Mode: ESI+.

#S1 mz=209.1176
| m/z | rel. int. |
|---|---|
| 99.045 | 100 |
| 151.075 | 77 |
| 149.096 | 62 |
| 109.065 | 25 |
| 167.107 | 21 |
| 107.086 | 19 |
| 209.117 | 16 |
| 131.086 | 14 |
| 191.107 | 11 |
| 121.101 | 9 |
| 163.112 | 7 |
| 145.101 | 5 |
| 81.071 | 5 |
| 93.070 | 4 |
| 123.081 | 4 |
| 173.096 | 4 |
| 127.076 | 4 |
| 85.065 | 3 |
The ion is C12H17O3+. (p = 1.00). Eluted at 3.9 min.
Fragment ions: 209.117 = C12H17O3+ (precursor); 191.107 = C12H15O2+; 167.107 = C10H15O2+; 163.112 = C11H15O+; 151.075 = C9H11O2+; 149.096 = C10H13O+; 145.101 = C11H13+; 131.086 = C10H11+; 121.101 = C9H13+; 109.065 = C7H9O+; 107.086 = C8H11+; 99.045 = C5H7O2+; 81.071 = C6H9+

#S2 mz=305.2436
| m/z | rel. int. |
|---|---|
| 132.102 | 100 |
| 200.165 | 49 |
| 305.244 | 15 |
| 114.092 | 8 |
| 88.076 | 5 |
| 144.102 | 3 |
Likely formula C15H32N2O4 ([M+H]+, ion C15H33N2O4+). Class: Carboxylic acids and derivatives. (p = 0.95). Eluted at 3.5 min.
Fragment ions: 305.244 = C15H33N2O4+ (precursor); 200.165 = C11H22NO2+; 132.102 = C6H14NO2+; 114.092 = C6H12NO+; 88.076 = C4H10NO+

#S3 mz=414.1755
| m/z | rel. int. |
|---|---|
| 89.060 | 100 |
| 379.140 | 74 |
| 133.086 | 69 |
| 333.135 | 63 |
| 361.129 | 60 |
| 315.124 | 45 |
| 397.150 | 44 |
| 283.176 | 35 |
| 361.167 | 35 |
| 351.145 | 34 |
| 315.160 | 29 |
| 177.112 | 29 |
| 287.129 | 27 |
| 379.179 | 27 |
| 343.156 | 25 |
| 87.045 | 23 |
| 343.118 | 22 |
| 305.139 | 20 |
Likely formula C19H24O9 ([M+NH4]+, ion C19H28NO9+). (p = 0.97). Eluted at 3.4 min.
Fragment ions: 397.150 = C19H25O9+; 379.140 = C19H23O8+; 361.129 = C19H21O7+; 351.145 = C18H23O7+; 343.118 = C19H19O6+; 333.135 = C18H21O6+; 315.124 = C18H19O5+; 305.139 = C17H21O5+; 287.129 = C17H19O4+; 177.112 = C8H17O4+; 133.086 = C6H13O3+; 89.060 = C4H9O2+; 87.045 = C4H7O2+

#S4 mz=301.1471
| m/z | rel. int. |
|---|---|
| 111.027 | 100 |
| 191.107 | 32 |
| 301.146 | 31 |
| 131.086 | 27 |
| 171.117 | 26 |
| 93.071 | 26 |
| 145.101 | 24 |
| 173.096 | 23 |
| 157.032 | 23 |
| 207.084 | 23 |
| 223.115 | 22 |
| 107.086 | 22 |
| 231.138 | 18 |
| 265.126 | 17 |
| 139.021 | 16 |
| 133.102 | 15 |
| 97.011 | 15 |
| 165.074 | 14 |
Formula only (level 4): ion C15H25O4S+; adduct uncertain. Eluted at 3.6 min.
Fragment ions: 301.146 = C15H25O4S+ (precursor); 231.138 = C15H19O2+; 223.115 = C13H19OS+; 207.084 = C12H15OS+; 191.107 = C12H15O2+; 173.096 = C12H13O+; 171.117 = C13H15+; 165.074 = C10H13S+; 157.032 = C7H9O2S+; 145.101 = C11H13+; 139.021 = C7H7OS+; 133.102 = C10H13+; 131.086 = C10H11+; 111.027 = C6H7S+; 107.086 = C8H11+; 97.011 = C5H5S+; 93.071 = C7H9+

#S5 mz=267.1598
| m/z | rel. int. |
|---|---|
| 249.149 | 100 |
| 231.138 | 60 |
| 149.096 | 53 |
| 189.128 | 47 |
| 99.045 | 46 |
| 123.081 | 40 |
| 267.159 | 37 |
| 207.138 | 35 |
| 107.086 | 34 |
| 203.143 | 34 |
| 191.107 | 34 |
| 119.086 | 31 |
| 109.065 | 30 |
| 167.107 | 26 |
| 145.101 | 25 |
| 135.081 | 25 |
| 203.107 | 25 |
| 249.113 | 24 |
The ion is C15H23O4+. (p = 1.00). Eluted at 3.6 min.
Fragment ions: 267.159 = C15H23O4+ (precursor); 249.149 = C15H21O3+; 231.138 = C15H19O2+; 207.138 = C13H19O2+; 203.143 = C14H19O+; 203.107 = C13H15O2+; 191.107 = C12H15O2+; 189.128 = C13H17O+; 167.107 = C10H15O2+; 149.096 = C10H13O+; 145.101 = C11H13+; 135.081 = C9H11O+; 123.081 = C8H11O+; 119.086 = C9H11+; 109.065 = C7H9O+; 107.086 = C8H11+; 99.045 = C5H7O2+

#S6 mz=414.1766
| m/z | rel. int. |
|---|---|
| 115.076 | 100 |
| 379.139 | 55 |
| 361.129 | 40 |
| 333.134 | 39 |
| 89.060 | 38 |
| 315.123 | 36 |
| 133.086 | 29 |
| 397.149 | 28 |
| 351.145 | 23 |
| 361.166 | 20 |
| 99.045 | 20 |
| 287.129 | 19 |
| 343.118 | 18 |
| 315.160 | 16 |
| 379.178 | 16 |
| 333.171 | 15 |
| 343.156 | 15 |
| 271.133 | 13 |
Likely formula C19H24O9 ([M+NH4]+, ion C19H28NO9+). (p = 0.99). Eluted at 3.3 min.
Fragment ions: 379.139 = C19H23O8+; 361.129 = C19H21O7+; 351.145 = C18H23O7+; 343.118 = C19H19O6+; 333.134 = C18H21O6+; 315.123 = C18H19O5+; 287.129 = C17H19O4+; 271.133 = C17H19O3+; 133.086 = C6H13O3+; 115.076 = C6H11O2+; 99.045 = C5H7O2+; 89.060 = C4H9O2+

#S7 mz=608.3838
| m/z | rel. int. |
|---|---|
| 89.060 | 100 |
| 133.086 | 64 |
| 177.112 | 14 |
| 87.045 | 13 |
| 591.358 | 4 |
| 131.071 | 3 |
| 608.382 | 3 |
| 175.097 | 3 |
[M+NH4]+ of C26H54O14. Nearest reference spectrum HO-PEG13-OH, OCCOCCOCCOCCOCCOCCOCCOCCOCCOCCOCCOCCOCCO; the fit is partial, so an isomer is as likely. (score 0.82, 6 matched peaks). Eluted at 3.3 min.
Fragment ions: 608.382 = C26H58NO14+ (precursor); 177.112 = C8H17O4+; 133.086 = C6H13O3+; 89.060 = C4H9O2+; 87.045 = C4H7O2+

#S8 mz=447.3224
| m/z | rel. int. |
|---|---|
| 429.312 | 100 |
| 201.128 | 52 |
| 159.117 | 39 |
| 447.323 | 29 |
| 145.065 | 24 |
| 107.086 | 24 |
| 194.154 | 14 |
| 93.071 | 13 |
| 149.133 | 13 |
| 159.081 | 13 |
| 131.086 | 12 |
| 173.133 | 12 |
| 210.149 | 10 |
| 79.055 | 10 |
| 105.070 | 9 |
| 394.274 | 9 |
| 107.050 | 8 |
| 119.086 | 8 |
The ion is C26H43N2O4+. (p = 0.99). Eluted at 3.4 min.
Fragment ions: 447.323 = C26H43N2O4+ (precursor); 429.312 = C26H41N2O3+; 394.274 = C26H36NO2+; 210.149 = C12H20NO2+; 201.128 = C14H17O+; 194.154 = C12H20NO+; 173.133 = C13H17+; 159.117 = C12H15+; 159.081 = C11H11O+; 149.133 = C11H17+; 145.065 = C10H9O+; 131.086 = C10H11+; 119.086 = C9H11+; 107.086 = C8H11+; 107.050 = C7H7O+; 105.070 = C8H9+; 93.071 = C7H9+; 79.055 = C6H7+

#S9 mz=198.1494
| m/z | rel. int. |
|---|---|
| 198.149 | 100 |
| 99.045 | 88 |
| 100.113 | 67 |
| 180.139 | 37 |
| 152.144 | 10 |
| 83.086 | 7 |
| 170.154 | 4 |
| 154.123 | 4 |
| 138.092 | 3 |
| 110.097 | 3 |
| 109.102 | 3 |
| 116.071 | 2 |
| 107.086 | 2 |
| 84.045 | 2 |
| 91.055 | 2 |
The ion is C11H20NO2+. (p = 1.00). Eluted at 3.7 min.
Fragment ions: 198.149 = C11H20NO2+ (precursor); 180.139 = C11H18NO+; 170.154 = C10H20NO+; 154.123 = C9H16NO+; 152.144 = C10H18N+; 100.113 = C6H14N+; 99.045 = C5H7O2+; 83.086 = C6H11+

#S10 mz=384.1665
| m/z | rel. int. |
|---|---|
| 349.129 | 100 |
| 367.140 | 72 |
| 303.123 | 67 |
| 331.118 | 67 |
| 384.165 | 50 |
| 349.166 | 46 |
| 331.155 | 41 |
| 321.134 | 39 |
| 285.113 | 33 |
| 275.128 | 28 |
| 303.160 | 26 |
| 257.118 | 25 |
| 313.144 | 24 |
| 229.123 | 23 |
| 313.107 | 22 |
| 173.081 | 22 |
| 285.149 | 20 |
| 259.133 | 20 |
Likely formula C18H22O8 ([M+NH4]+, ion C18H26NO8+). (p = 0.95). Eluted at 3.3 min.
Fragment ions: 384.165 = C18H26NO8+ (precursor); 367.140 = C18H23O8+; 349.129 = C18H21O7+; 331.118 = C18H19O6+; 321.134 = C17H21O6+; 313.107 = C18H17O5+; 303.123 = C17H19O5+; 285.113 = C17H17O4+; 275.128 = C16H19O4+; 259.133 = C16H19O3+; 257.118 = C16H17O3+; 229.123 = C15H17O2+; 173.081 = C8H13O4+

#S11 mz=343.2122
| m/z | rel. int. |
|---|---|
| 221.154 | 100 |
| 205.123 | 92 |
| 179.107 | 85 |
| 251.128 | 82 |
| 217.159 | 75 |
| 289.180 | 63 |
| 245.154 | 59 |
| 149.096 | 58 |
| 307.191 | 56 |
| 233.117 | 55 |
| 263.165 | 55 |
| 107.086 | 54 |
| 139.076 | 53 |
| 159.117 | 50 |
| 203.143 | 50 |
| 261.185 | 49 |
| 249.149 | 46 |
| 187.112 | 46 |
Likely formula C18H30O6 ([M+H]+, ion C18H31O6+). (p = 0.91). Eluted at 3.7 min.
Fragment ions: 307.191 = C18H27O4+; 263.165 = C16H23O3+; 261.185 = C17H25O2+; 249.149 = C15H21O3+; 245.154 = C16H21O2+; 221.154 = C14H21O2+; 217.159 = C15H21O+; 187.112 = C13H15O+; 179.107 = C11H15O2+; 159.117 = C12H15+; 149.096 = C10H13O+; 139.076 = C8H11O2+; 107.086 = C8H11+

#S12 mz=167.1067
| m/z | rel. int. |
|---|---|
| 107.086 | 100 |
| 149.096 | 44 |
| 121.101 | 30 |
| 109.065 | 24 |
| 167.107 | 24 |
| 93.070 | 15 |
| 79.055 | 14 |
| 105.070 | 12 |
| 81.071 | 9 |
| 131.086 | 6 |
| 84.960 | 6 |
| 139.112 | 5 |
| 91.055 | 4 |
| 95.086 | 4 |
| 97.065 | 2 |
The ion is C10H15O2+. (p = 1.00). Eluted at 3.9 min.
Fragment ions: 167.107 = C10H15O2+ (precursor); 149.096 = C10H13O+; 139.112 = C9H15O+; 131.086 = C10H11+; 121.101 = C9H13+; 109.065 = C7H9O+; 107.086 = C8H11+; 105.070 = C8H9+; 93.070 = C7H9+; 91.055 = C7H7+; 81.071 = C6H9+; 79.055 = C6H7+

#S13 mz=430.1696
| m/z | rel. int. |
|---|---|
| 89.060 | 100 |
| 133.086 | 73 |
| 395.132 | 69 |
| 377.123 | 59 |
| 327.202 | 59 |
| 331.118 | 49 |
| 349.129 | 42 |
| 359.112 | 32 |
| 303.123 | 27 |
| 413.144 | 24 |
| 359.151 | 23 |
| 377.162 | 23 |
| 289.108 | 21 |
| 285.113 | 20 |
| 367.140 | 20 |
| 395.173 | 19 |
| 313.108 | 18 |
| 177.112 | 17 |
Likely formula C19H24O10 ([M+NH4]+, ion C19H28NO10+). (p = 0.98). Eluted at 3.2 min.
Fragment ions: 413.144 = C19H25O10+; 367.140 = C18H23O8+; 349.129 = C18H21O7+; 331.118 = C18H19O6+; 313.108 = C18H17O5+; 303.123 = C17H19O5+; 289.108 = C16H17O5+; 285.113 = C17H17O4+; 177.112 = C8H17O4+; 133.086 = C6H13O3+; 89.060 = C4H9O2+

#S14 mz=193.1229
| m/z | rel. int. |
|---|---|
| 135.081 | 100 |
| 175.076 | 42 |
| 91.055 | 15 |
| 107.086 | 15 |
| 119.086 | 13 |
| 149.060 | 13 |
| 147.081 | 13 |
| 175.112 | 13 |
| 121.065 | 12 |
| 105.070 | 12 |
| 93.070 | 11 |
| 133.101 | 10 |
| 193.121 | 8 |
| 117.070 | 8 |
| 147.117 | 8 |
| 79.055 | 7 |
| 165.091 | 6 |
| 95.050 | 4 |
The ion is C12H17O2+. (p = 1.00). Eluted at 3.7 min.
Fragment ions: 193.121 = C12H17O2+ (precursor); 175.112 = C12H15O+; 165.091 = C10H13O2+; 149.060 = C9H9O2+; 147.117 = C11H15+; 147.081 = C10H11O+; 135.081 = C9H11O+; 133.101 = C10H13+; 121.065 = C8H9O+; 119.086 = C9H11+; 117.070 = C9H9+; 107.086 = C8H11+; 105.070 = C8H9+; 95.050 = C6H7O+; 93.070 = C7H9+; 91.055 = C7H7+; 79.055 = C6H7+

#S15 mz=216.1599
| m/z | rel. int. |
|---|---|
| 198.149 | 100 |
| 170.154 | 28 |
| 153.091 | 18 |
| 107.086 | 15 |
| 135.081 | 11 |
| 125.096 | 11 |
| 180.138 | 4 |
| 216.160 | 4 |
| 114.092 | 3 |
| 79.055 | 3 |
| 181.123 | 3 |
Likely formula C11H21NO3 ([M+H]+, ion C11H22NO3+). (p = 0.80). Eluted at 3.7 min.
Candidates for C11H21NO3 [M+H]+, with the chance of each: CN(C)C(=O)CCCCCCCC(=O)O (in silico) (0.19); something else (0.81)
Fragment ions: 216.160 = C11H22NO3+ (precursor); 198.149 = C11H20NO2+; 180.138 = C11H18NO+; 170.154 = C10H20NO+; 153.091 = C9H13O2+; 135.081 = C9H11O+; 125.096 = C8H13O+; 107.086 = C8H11+

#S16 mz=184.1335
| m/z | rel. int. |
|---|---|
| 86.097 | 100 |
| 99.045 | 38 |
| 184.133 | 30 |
Likely formula C10H17NO2 ([M+H]+, ion C10H18NO2+). (p = 0.92). Eluted at 3.4 min.
Candidates for C10H17NO2 [M+H]+, with the chance of each: 1-piperidin-1-ylpentane-1,4-dione, CC(=O)CCC(=O)N1CCCCC1 (0.48); something else (0.52)
Fragment ions: 184.133 = C10H18NO2+ (precursor); 99.045 = C5H7O2+; 86.097 = C5H12N+

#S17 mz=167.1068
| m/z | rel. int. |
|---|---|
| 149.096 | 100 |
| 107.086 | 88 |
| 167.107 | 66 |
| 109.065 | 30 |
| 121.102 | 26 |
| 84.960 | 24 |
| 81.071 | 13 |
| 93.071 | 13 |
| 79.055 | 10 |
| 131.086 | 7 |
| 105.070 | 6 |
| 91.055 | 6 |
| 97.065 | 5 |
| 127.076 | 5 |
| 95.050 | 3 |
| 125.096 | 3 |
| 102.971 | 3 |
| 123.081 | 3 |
The ion is C10H15O2+. Possibly formed in the source. (p = 1.00). Eluted at 3.4 min.
Fragment ions: 167.107 = C10H15O2+ (precursor); 149.096 = C10H13O+; 131.086 = C10H11+; 127.076 = C7H11O2+; 121.102 = C9H13+; 109.065 = C7H9O+; 107.086 = C8H11+; 105.070 = C8H9+; 97.065 = C6H9O+; 93.071 = C7H9+; 91.055 = C7H7+; 81.071 = C6H9+; 79.055 = C6H7+

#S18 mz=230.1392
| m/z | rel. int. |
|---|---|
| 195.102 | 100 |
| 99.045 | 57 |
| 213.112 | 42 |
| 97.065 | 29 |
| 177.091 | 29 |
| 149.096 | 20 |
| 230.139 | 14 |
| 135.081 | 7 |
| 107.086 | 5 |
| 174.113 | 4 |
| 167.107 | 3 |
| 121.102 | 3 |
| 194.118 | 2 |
The ion is C11H20NO4+. Class: Lactones. (p = 1.00). Eluted at 3.3 min.
Fragment ions: 230.139 = C11H20NO4+ (precursor); 213.112 = C11H17O4+; 195.102 = C11H15O3+; 177.091 = C11H13O2+; 174.113 = C8H16NO3+; 149.096 = C10H13O+; 135.081 = C9H11O+; 107.086 = C8H11+; 99.045 = C5H7O2+; 97.065 = C6H9O+

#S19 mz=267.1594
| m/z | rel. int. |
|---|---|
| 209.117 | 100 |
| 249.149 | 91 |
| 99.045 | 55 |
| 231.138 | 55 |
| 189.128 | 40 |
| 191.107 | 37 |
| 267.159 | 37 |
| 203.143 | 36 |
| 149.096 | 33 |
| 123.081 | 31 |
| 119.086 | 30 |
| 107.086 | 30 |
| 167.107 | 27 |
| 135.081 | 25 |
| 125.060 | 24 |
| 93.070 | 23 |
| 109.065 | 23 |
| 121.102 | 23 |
The ion is C15H23O4+. (p = 1.00). Eluted at 3.7 min.
Fragment ions: 267.159 = C15H23O4+ (precursor); 249.149 = C15H21O3+; 231.138 = C15H19O2+; 209.117 = C12H17O3+; 203.143 = C14H19O+; 191.107 = C12H15O2+; 189.128 = C13H17O+; 167.107 = C10H15O2+; 149.096 = C10H13O+; 135.081 = C9H11O+; 125.060 = C7H9O2+; 123.081 = C8H11O+; 121.102 = C9H13+; 119.086 = C9H11+; 109.065 = C7H9O+; 107.086 = C8H11+; 99.045 = C5H7O2+; 93.070 = C7H9+

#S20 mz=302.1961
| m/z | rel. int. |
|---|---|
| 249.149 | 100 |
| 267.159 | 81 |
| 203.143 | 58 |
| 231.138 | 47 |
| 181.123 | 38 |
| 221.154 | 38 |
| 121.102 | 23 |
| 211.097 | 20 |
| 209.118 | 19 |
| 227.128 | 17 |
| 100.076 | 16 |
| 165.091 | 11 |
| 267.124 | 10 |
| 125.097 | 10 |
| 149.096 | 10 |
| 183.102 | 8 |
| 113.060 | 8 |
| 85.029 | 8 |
The ion is C15H28NO5+. (p = 1.00). Eluted at 3.8 min.
Fragment ions: 267.159 = C15H23O4+; 249.149 = C15H21O3+; 231.138 = C15H19O2+; 227.128 = C12H19O4+; 221.154 = C14H21O2+; 209.118 = C12H17O3+; 203.143 = C14H19O+; 183.102 = C10H15O3+; 181.123 = C11H17O2+; 165.091 = C10H13O2+; 149.096 = C10H13O+; 125.097 = C8H13O+; 121.102 = C9H13+; 113.060 = C6H9O2+; 85.029 = C4H5O2+

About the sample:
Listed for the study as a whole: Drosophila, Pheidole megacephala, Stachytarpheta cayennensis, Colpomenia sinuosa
Acquired on: Q Exactive
Preparation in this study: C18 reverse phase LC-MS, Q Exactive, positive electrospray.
Extract: methanol (100%)
Latitude and longitude as deposited: 21.64 N, 158.07 W
Method: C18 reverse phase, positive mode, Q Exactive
Material: seawater dissolved organic matter
Project: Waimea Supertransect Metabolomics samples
